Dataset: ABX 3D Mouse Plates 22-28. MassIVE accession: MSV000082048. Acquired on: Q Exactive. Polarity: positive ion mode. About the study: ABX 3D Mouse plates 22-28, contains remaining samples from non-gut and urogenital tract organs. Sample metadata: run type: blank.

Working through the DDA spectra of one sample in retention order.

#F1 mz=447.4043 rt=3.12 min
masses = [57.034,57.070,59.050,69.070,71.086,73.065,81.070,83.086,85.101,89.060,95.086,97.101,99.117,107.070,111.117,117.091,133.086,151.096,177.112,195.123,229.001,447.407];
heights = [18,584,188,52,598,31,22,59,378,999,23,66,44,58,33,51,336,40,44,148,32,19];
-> Fragments: 85.101 C6H13+, 71.086 C5H11+, 57.070 C4H9+. Ion C26H55O5+, likely [M+H]+ of C26H54O5; structure open. Likely class: Organooxygen compounds. Confidence 0.94.
Chance of each structure for C26H54O5 [M+H]+: CCCCCCCCCCCCCCOCC(C)OCC(C)OCC(C)OCC(C)O (in silico): 0.16 | 2-[2-[2-(2-octadecoxyethoxy)ethoxy]ethoxy]ethanol, CCCCCCCCCCCCCCCCCCOCCOCCOCCOCCO: 0.05 | none of these: 0.79

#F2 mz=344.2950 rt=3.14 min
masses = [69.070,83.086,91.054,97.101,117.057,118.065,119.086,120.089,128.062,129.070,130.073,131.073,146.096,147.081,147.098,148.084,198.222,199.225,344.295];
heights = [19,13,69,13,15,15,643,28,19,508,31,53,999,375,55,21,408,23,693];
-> The ion is C23H38NO+. Confidence 0.95.

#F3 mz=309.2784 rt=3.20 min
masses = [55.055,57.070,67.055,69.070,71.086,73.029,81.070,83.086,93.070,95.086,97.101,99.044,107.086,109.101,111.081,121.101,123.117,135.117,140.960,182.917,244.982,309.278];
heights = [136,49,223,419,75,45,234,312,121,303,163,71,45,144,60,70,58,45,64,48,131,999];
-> Fragment formulas: 95.086 C7H11+, 83.086 C6H11+, 81.070 C6H9+, 69.070 C5H9+. The ion is C20H37O2+. Confidence 1.00.

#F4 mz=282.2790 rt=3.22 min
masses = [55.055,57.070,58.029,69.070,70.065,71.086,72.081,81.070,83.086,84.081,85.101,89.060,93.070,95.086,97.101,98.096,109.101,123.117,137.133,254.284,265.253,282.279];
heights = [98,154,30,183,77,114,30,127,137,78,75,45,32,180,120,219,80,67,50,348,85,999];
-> Main product ions: 254.284 C17H36N+, 98.096 C6H12N+, 69.070 C5H9+. The ion is C18H36NO+. Confidence 1.00.

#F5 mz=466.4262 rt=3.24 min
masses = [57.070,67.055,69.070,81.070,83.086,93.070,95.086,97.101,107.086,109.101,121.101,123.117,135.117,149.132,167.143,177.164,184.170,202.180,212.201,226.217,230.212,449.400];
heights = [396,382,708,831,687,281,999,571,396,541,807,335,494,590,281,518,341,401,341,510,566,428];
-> Main product ions: 121.101 C9H13+, 95.086 C7H11+, 81.070 C6H9+, 69.070 C5H9+. Best ion formula, uncertain: C29H56NO3+. Confidence 0.82.

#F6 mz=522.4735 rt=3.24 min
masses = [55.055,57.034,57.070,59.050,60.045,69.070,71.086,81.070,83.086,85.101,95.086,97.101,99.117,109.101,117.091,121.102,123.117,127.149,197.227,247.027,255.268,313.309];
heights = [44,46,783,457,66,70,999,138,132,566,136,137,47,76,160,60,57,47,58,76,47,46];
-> Main product ions: 117.091 C6H13O2+, 85.101 C6H13+, 81.070 C6H9+, 71.086 C5H11+, 59.050 C3H7O+, 57.070 C4H9+. Ion C29H64NO6+, likely [M+NH4]+ of C29H60O6; structure open. Likely class: Organooxygen compounds. Confidence 0.92.
Chance of each structure for C29H60O6 [M+NH4]+: CCCCCCCCCCCCCCOCC(C)OCC(C)OCC(C)OCC(C)OCC(C)O (in silico): 0.15 | none of these: 0.85

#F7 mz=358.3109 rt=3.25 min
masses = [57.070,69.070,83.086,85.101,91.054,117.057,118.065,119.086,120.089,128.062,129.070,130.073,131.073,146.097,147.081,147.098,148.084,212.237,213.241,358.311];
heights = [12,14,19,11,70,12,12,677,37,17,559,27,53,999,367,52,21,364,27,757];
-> Main product ions: 147.081 C10H11O+, 146.097 C10H12N+, 129.070 C10H9+, 119.086 C9H11+. Best ion formula, uncertain: C24H40NO+. Confidence 0.51.

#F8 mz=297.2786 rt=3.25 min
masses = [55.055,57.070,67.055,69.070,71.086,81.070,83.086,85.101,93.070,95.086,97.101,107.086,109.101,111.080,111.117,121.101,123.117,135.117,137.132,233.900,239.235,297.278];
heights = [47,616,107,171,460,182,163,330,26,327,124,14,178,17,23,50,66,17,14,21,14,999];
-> Fragments: 85.101 C6H13+, 71.086 C5H11+, 57.070 C4H9+. The ion is C19H37O2+. Confidence 1.00.

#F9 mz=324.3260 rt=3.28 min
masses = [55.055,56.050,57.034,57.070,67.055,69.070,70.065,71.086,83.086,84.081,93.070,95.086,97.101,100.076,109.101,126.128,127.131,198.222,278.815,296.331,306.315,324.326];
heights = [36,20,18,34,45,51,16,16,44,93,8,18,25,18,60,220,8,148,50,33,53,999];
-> Peaks explained: 306.315 C21H40N+, 198.222 C13H28N+, 126.128 C8H16N+, 109.101 C8H13+, 84.081 C5H10N+, 69.070 C5H9+. Best ion formula, uncertain: C21H42NO+. Confidence 0.90.

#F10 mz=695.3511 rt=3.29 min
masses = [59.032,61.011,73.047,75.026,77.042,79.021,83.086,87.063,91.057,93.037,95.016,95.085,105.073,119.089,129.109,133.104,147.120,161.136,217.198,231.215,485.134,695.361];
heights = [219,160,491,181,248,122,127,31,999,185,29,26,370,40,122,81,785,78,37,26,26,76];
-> Not annotated.

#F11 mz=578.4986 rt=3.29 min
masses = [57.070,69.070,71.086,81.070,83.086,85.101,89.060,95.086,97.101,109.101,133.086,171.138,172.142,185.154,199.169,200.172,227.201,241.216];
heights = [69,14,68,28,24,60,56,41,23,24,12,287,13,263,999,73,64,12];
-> Fragment formulas: 199.169 C12H23O2+, 185.154 C11H21O2+, 171.138 C10H19O2+, 57.070 C4H9+. Ion C32H68NO7+, likely [M+NH4]+ of C32H64O7; structure open. Likely class: Fatty Acyls. Confidence 0.94.
Chance of each structure for C32H64O7 [M+NH4]+: CCCCCCCCCCCCCOCCOCCOCCOCCOCCOC(=O)CCCCCCCC: 0.24 | CCCCCCCCCCCCOCCOCCOCCOCCOCCOC(=O)CCCCCCCCC: 0.09 | none of these: 0.67

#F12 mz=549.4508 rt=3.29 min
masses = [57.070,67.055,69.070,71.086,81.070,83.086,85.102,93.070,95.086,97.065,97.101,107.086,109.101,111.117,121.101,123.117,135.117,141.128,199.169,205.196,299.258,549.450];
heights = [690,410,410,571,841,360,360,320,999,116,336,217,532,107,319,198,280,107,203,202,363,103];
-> Fragments: 95.086 C7H11+, 81.070 C6H9+. The ion is best explained as C34H61O5+.

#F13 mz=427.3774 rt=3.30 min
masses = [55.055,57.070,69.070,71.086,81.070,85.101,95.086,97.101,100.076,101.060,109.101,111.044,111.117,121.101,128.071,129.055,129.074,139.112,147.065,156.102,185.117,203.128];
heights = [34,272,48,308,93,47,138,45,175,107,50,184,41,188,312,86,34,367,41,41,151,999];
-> Fragment formulas: 203.128 C10H19O4+, 139.112 C9H15O+, 71.086 C5H11+, 57.070 C4H9+. Ion C26H51O4+, likely [M+H]+ of C26H50O4; structure open. Likely class: Fatty Acyls. Confidence 0.94.
Chance of each structure for C26H50O4 [M+H]+: bis (2ethylhexyl) sebacate, CCCCC(CC)COC(=O)CCCCCCCCC(=O)OCC(CC)CCCC: 0.11 | Dioctyl sebacate, CCCCCCCCOC(=O)CCCCCCCCC(=O)OCCCCCCCC: 0.08 | none of these: 0.81

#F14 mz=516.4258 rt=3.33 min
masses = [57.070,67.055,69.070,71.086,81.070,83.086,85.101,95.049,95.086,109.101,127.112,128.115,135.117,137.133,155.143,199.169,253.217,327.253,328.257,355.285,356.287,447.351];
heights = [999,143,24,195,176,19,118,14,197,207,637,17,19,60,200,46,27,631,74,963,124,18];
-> Fragment formulas: 355.285 C21H39O4+, 127.112 C8H15O+, 57.070 C4H9+. Ion C29H58NO6+, likely [M+NH4]+ of C29H54O6; structure open. Likely class: Glycerolipids. Confidence 0.98.

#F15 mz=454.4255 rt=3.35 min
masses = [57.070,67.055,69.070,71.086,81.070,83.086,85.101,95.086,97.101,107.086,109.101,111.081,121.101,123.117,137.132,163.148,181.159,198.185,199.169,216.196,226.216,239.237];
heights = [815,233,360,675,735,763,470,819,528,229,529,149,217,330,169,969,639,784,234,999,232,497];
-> Ion C28H56NO3+, likely [M+H]+ of C28H55NO3; structure open. Confidence 0.85.

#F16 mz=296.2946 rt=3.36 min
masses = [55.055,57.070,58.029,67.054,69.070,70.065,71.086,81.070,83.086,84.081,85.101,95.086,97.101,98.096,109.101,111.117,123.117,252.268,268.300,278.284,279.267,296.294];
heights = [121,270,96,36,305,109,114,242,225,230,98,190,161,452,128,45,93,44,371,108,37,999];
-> The ion is C19H38NO+. Confidence 0.97.

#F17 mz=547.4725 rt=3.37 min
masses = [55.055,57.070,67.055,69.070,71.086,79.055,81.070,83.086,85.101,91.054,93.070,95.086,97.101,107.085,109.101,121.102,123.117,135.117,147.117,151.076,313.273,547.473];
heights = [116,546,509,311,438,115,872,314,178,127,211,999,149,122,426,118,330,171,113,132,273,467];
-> Assigned ions: 95.086 C7H11+, 81.070 C6H9+, 57.070 C4H9+. Ion C35H63O4+, likely [M+H-H2O]+ of C35H64O5; structure open. Likely class: Glycerolipids. Confidence 0.91.

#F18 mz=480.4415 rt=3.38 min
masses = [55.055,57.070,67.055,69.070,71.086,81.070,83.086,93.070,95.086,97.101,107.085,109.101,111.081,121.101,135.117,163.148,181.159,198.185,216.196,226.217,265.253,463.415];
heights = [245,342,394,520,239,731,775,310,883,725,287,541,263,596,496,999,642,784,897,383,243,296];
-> Assigned ions: 216.196 C12H26NO2+, 163.148 C12H19+. Best ion formula, uncertain: C30H58NO3+. Confidence 0.78.

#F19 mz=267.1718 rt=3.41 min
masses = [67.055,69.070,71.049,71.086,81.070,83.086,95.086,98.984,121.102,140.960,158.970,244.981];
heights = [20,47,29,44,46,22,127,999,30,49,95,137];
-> Assigned ions: 98.984 H4O4P+, 95.086 C7H11+, 81.070 C6H9+, 71.086 C5H11+, 69.070 C5H9+. Ion C12H28O4P+, likely [M+H]+ of C12H27O4P; structure open. Likely class: Organic phosphoric acids and derivatives. Confidence 0.93.
Chance of each structure for C12H27O4P [M+H]+: Dodecyl dihydrogen phosphate, CCCCCCCCCCCCOP(=O)(O)O: 0.41 | Tributyl phosphate, CCCCOP(=O)(OCCCC)OCCCC: 0.07 | none of these: 0.52

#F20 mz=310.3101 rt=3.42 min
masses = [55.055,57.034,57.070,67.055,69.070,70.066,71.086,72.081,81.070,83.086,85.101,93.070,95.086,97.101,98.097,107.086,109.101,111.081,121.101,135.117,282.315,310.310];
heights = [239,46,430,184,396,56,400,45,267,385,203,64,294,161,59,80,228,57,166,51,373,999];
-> Assigned ions: 282.315 C19H40N+, 95.086 C7H11+, 83.086 C6H11+, 71.086 C5H11+, 69.070 C5H9+, 57.070 C4H9+. Ion C20H40NO+, likely [M+H]+ of C20H39NO; structure open. Confidence 0.72.

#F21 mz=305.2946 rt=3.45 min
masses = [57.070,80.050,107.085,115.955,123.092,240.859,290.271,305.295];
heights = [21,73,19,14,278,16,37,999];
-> Fragments: 123.092 C7H11N2+, 107.085 C8H11+, 80.050 C5H6N+, 57.070 C4H9+. The ion is C20H37N2+. Confidence 0.91.

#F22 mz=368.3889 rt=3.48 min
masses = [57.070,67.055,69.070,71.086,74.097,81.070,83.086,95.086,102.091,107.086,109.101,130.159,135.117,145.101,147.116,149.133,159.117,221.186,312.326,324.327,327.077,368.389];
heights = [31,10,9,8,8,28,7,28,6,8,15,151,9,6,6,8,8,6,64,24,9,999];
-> Main product ions: 324.327 C21H42NO+, 312.326 C20H42NO+, 130.159 C8H20N+, 95.086 C7H11+, 81.070 C6H9+, 57.070 C4H9+. Ion C24H50NO+, likely [M+H]+ of C24H49NO; structure open. Likely class: Fatty Acyls. Confidence 0.91.
Chance of each structure for C24H49NO [M+H]+: N,N-dibutylhexadecanamide, CCCCCCCCCCCCCCCC(=O)N(CCCC)CCCC: 0.50 | none of these: 0.50

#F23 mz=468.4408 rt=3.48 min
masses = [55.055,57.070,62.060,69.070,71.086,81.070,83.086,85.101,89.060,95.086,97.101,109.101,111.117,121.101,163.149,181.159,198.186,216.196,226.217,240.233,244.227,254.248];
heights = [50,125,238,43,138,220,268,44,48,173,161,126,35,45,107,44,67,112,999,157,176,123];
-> Best ion formula, uncertain: C29H58NO3+. Confidence 0.76.

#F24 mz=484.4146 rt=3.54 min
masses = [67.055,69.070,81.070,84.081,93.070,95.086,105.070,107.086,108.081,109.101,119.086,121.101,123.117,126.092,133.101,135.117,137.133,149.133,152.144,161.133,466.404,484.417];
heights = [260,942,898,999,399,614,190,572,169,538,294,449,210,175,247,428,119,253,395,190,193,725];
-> Fragments: 95.086 C7H11+, 84.081 C5H10N+, 81.070 C6H9+, 69.070 C5H9+. The ion is C32H54NO2+. Likely class: Prenol lipids. Confidence 1.00.

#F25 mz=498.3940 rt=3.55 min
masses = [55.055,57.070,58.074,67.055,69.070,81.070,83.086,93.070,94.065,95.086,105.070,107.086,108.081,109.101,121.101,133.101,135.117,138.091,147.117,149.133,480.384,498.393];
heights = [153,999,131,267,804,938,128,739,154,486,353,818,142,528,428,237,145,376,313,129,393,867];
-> Fragments: 81.070 C6H9+, 57.070 C4H9+. The ion is C32H52NO3+. Confidence 0.99.
